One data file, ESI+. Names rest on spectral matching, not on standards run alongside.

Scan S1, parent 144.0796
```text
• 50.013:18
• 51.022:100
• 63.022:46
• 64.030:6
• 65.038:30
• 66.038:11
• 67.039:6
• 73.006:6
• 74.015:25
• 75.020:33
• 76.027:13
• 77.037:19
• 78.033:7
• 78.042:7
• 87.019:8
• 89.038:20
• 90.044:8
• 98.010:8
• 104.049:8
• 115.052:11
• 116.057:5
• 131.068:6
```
Ion formula C10H10N+; adduct and structure open. Class: Quinolines and derivatives. Retention 0.9 min.
Fragment ions: 51.022 C4H3+; 63.022 C5H3+; 65.038 C5H5+; 77.037 C6H5+; 78.033 C5H4N+; 89.038 C7H5+; 104.049 C7H6N+

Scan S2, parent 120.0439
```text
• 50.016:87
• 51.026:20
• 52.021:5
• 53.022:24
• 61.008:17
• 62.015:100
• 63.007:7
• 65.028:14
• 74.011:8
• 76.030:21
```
Ion formula C7H6NO+; adduct and structure open. Retention 1.3 min.

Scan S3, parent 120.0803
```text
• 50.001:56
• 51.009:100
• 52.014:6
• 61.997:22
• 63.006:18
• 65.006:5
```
Ion formula C8H10N+; adduct and structure open. Retention 1.3 min.
Fragment ions: 50.001 C3N+

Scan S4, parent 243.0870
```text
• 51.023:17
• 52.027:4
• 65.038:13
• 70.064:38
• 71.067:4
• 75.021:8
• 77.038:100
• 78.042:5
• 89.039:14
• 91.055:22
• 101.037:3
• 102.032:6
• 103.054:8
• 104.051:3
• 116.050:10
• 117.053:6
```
[M+H]+ of C12H10N4O2. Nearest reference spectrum lumichrome, Cc1cc2nc3nc(O)nc(O)c3nc2cc1C; the fit is partial, so an isomer is as likely. (Organoheterocyclic compounds > Pteridines and derivatives). Retention 1.4 min.
Fragment ions: 51.023 C4H3+; 65.038 C5H5+; 77.038 C6H5+; 89.039 C7H5+; 91.055 C7H7+; 101.037 C8H5+; 102.032 C7H4N+; 103.054 C8H7+; 116.050 C8H6N+

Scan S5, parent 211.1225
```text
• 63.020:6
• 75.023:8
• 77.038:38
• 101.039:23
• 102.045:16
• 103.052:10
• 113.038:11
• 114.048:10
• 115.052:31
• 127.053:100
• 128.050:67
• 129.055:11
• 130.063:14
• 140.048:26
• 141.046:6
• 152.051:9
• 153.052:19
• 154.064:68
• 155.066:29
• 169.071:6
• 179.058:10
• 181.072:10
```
C14H15N2+; most likely C14H14N2 as [M+H]+. No structure assigned. Retention 1.4 min.
Chance of each structure for C14H14N2 [M+H]+: 1-propyl-9H-pyrido[3,4-b]indole, CCCc1nccc2c1[nH]c1ccccc12 41%; something else 59%
Fragment ions: 77.038 C6H5+; 101.039 C8H5+; 113.038 C9H5+; 127.053 C10H7+; 128.050 C9H6N+; 130.063 C9H8N+; 140.048 C10H6N+; 154.064 C11H8N+

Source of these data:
Sample origin: Antarctic bacteria
Instrument: Agilent QTOF
Study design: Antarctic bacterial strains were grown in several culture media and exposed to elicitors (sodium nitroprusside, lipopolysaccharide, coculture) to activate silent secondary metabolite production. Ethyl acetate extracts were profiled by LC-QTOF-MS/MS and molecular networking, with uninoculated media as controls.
Medium: ISP2
Project: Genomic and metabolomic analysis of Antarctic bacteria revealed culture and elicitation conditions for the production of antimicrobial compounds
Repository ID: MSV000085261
